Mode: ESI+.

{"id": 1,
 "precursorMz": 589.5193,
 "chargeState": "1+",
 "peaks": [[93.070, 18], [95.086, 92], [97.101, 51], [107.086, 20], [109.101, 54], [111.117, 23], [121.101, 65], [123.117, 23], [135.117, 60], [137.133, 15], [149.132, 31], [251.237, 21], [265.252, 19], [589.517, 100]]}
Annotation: Main product ions: 135.117 C10H15+, 121.101 C9H13+, 95.086 C7H11+. Ion formula C38H69O4+; adduct and structure open. Class: Glycerolipids. Observed at 3527 s.

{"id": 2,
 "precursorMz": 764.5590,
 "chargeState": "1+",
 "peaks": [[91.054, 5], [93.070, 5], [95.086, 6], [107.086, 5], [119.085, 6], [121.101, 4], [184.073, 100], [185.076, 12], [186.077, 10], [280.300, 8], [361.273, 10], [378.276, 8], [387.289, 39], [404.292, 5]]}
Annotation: ether phosphatidylcholine; PC O-36:6; C44H78NO7P; [M+H]+. Sum composition; the individual chains are not resolved. Observed at 3342 s.

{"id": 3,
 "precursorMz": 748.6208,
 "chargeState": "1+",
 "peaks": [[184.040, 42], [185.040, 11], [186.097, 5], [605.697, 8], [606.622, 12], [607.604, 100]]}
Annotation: Ion formula C42H87NO7P+; adduct and structure open. Class: Glycerophospholipids. Observed at 3455 s.

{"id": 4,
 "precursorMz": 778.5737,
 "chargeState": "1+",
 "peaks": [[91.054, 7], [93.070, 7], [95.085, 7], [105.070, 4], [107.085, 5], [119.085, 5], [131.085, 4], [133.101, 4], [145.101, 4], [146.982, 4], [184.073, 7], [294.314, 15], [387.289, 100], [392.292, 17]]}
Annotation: Ion formula C45H81NO7P+; adduct and structure open. Class: Glycerophospholipids. Observed at 3473 s.

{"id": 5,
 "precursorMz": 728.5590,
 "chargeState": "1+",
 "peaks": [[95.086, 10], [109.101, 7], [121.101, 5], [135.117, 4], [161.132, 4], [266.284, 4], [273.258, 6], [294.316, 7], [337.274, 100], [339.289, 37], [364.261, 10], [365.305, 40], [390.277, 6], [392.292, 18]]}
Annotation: Fragment formulas: 392.292 C20H43NO4P+, 365.305 C23H41O3+, 339.289 C21H39O3+, 337.274 C21H37O3+. Likely formula C41H78NO7P ([M+H]+, ion C41H79NO7P+). Class: Glycerophospholipids. Observed at 3457 s.

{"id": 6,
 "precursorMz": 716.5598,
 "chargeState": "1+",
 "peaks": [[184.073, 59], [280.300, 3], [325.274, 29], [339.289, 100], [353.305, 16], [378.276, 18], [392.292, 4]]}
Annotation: ether phosphatidylcholine; PC O-32:2; C40H78NO7P; [M+H]+. Observed at 3523 s.

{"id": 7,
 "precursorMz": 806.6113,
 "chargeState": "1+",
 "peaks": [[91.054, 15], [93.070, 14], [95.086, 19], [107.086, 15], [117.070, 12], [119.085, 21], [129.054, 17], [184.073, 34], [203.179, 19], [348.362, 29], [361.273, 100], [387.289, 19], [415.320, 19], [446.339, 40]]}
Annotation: Ion formula C47H85NO7P+; adduct and structure open. Class: Glycerophospholipids. Observed at 3596 s.

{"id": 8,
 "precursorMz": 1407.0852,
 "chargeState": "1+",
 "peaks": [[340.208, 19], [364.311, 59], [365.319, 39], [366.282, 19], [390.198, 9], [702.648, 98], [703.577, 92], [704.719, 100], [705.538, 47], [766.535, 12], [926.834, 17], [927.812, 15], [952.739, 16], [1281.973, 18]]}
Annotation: Not annotated. Observed at 3386 s.

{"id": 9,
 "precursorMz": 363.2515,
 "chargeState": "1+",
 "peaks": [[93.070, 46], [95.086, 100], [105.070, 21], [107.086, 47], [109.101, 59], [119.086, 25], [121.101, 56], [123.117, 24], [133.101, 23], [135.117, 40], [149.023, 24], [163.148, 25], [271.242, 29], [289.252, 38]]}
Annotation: Main product ions: 121.101 C9H13+, 109.101 C8H13+, 95.086 C7H11+. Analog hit: a known compound | CC(CCOC(=O)CCC(=O)O)CCC1(C)C(C)CCC2(C)C1CC(O)C(O)C2(C)O | [M+H-2H2O]+ | delta -44.0262 | -C2H4O. 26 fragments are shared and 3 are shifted. Ion formula C22H35O4+. The scaffold is a hypothesis. Observed at 3674 s.

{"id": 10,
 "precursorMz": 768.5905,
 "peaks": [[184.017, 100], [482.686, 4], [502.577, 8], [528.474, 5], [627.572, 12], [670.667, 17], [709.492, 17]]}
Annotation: Not annotated. Observed at 3252 s.

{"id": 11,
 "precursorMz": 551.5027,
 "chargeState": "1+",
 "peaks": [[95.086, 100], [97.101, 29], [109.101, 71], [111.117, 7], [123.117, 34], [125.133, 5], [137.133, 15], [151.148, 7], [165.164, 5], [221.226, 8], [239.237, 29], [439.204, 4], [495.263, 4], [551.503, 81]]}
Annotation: Main product ions: 109.101 C8H13+, 95.086 C7H11+. Ion formula C35H67O4+; adduct and structure open. Class: Glycerolipids. Observed at 3562 s.

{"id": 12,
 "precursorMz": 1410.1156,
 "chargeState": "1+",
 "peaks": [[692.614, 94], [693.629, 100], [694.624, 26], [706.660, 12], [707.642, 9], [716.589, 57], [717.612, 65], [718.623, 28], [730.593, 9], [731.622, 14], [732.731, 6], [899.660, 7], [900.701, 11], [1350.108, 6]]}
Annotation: No confident match or formula. Observed at 3158 s.

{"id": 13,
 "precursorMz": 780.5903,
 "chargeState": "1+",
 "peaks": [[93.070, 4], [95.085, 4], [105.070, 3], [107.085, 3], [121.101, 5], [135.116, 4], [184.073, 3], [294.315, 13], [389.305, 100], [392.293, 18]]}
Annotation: Fragments: 392.293 C20H43NO4P+, 389.305 C25H41O3+. Ion formula C45H83NO7P+; adduct and structure open. Class: Glycerophospholipids. Observed at 3551 s.

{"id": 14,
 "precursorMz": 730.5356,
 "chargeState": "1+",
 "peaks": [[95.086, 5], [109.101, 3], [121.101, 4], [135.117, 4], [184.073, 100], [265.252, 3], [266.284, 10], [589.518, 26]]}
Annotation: Ion formula C40H77NO8P+; adduct and structure open. Class: Glycerophospholipids. Observed at 3203 s.

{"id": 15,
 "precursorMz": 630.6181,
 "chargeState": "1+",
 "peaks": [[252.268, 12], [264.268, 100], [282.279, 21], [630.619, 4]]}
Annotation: [M+H-H2O]+ of Cer 18:1;O2/24:1, C42H81NO3 (rule-based lipid annotation). Double-bond positions are not determined. Observed at 3502 s.

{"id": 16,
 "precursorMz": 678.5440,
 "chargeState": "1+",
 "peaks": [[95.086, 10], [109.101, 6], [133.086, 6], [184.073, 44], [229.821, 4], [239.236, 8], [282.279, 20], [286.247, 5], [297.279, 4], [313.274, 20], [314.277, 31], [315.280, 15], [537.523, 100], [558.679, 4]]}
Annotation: Ion formula C37H77NO7P+; adduct and structure open. Class: Glycerophospholipids. Observed at 3397 s.

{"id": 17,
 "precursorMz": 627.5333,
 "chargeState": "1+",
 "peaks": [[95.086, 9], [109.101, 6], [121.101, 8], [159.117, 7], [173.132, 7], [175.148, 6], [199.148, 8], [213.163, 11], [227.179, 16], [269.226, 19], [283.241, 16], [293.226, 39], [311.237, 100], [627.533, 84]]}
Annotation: Fragments: 311.237 C22H31O+, 293.226 C22H29+, 269.226 C20H29+. Ion formula C41H71O4+; adduct and structure open. Class: Glycerolipids. Observed at 3591 s.

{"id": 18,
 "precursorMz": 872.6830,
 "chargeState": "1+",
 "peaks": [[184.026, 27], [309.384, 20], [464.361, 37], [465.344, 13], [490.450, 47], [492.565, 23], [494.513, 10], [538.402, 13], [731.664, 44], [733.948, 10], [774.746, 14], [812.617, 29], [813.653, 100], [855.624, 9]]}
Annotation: Unassigned. Observed at 3469 s.

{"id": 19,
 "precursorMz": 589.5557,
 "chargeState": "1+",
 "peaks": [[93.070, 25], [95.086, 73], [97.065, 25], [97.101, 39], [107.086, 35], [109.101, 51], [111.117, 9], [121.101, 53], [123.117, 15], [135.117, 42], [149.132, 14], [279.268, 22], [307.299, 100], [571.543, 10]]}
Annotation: Ion formula C39H73O3+; adduct and structure open. Observed at 3591 s.

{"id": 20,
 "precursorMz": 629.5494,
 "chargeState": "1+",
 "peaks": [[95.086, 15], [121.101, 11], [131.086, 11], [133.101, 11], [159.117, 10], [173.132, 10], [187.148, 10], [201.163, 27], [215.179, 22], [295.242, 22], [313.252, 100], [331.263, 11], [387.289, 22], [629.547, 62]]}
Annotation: Ion formula C41H73O4+; adduct and structure open. Class: Glycerolipids. Observed at 3625 s.

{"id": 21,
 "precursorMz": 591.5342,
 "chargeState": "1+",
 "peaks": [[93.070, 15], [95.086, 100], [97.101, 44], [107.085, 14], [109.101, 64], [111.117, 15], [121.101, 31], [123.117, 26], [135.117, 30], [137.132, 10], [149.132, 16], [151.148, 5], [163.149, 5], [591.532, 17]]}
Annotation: Likely formula C38H72O5 ([M+H-H2O]+, ion C38H71O4+). Class: Glycerolipids. Observed at 3678 s.

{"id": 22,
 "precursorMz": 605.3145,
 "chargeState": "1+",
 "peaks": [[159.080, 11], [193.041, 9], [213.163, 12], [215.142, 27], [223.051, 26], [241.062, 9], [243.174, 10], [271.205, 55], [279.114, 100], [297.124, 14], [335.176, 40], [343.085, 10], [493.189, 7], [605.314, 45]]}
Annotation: Fragments: 335.176 C19H28O3P+, 279.114 C15H20O3P+, 271.205 C19H27O+. Neutral formula C33H50O6P2 ([M+H]+); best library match Bis (2,4-di-tert-butylphenyl) pentaerythritol diphosphite, SMILES C1OP(Oc2ccc(C(C)(C)C)cc2C(C)(C)C)OCC12COP(Oc1ccc(C(C)(C)C)cc1C(C)(C)C)OC2. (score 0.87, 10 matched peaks). Observed at 3358 s.

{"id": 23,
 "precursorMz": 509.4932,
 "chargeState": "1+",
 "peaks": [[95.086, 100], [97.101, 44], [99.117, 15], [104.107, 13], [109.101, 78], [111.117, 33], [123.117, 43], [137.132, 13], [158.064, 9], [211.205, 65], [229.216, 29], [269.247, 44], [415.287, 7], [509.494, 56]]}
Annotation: Best ion formula, uncertain: C33H65O3+. Observed at 3594 s.

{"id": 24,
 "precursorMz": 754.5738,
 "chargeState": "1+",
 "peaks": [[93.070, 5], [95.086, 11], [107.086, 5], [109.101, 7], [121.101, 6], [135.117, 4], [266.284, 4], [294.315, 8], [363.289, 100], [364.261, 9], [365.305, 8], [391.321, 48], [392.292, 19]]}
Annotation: Ion formula C43H81NO7P+; adduct and structure open. Class: Glycerophospholipids. Observed at 3483 s.

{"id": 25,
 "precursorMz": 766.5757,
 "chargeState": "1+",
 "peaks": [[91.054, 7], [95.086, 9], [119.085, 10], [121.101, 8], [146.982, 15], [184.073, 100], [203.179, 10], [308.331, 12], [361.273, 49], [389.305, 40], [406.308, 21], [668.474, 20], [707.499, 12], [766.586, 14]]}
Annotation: Ion formula C44H81NO7P+; adduct and structure open. Class: Glycerophospholipids. Observed at 3475 s.

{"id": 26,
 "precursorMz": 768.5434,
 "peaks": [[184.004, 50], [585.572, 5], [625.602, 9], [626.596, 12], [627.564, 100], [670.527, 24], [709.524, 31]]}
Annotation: Not annotated. Observed at 3129 s.

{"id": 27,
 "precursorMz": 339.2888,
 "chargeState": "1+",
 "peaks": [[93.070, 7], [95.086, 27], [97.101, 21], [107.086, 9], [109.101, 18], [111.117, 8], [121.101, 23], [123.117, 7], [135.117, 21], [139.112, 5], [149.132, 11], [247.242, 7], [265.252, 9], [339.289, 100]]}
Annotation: Peaks explained: 121.101 C9H13+, 95.086 C7H11+. Ion formula C21H39O3+; adduct and structure open. Observed at 3586 s.

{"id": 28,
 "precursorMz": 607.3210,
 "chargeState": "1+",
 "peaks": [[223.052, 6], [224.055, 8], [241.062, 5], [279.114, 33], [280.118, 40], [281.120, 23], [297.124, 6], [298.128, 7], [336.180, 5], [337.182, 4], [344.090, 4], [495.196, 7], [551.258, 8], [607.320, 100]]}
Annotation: Not annotated. Observed at 3350 s.

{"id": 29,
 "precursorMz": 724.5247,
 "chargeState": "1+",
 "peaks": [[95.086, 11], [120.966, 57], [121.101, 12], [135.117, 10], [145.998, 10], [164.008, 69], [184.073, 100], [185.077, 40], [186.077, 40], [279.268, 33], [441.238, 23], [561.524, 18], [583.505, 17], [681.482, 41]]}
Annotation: Main product ions: 681.482 C37H71NaO7P+, 441.238 C21H39NaO6P+, 279.268 C19H35O+, 164.008 C2H8NNaO4P+. Ion formula C39H76NNaO7P+; adduct and structure open. Class: Glycerophospholipids. Observed at 3390 s.

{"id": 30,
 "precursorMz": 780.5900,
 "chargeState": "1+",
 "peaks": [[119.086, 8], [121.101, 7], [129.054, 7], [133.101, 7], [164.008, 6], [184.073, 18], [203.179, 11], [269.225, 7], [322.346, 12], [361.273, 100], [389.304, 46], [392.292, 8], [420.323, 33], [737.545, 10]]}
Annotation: Fragments: 420.323 C22H47NO4P+, 389.304 C25H41O3+, 361.273 C23H37O3+, 322.346 C22H44N+, 203.179 C15H23+, 184.073 C5H15NO4P+. Ion formula C45H83NO7P+; adduct and structure open. Class: Glycerophospholipids. Observed at 3612 s.

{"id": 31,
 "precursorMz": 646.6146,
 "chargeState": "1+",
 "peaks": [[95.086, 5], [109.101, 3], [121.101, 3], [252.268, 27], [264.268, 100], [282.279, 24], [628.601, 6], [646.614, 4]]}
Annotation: Fragments are those of a ceramide. Mass fits Cer 18:1;O2/24:2, C42H79NO3, as [M+H]+. Double-bond positions are not determined. Observed at 3530 s.

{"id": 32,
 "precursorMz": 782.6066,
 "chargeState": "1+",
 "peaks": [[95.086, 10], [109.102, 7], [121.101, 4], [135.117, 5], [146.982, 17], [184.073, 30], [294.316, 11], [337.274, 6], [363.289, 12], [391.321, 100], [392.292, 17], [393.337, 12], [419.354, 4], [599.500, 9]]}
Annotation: Ion formula C45H85NO7P+; adduct and structure open. Class: Glycerophospholipids. Observed at 3661 s.

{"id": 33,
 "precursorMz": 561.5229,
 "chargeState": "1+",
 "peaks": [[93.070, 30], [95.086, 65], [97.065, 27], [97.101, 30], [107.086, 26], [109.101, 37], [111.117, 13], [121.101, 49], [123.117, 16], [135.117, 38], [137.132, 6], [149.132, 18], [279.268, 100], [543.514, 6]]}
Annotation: Best ion formula, uncertain: C37H69O3+. Observed at 3380 s.

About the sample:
Source: Homo sapiens
Instrument: LTQ Orbitrap Velos
Treatment: mock infection
Time: 36 h
Extract: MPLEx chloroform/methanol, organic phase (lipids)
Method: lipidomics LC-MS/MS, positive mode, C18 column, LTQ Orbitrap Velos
Material: cultured lung cells, lipid extract
Strain: Calu-3
Data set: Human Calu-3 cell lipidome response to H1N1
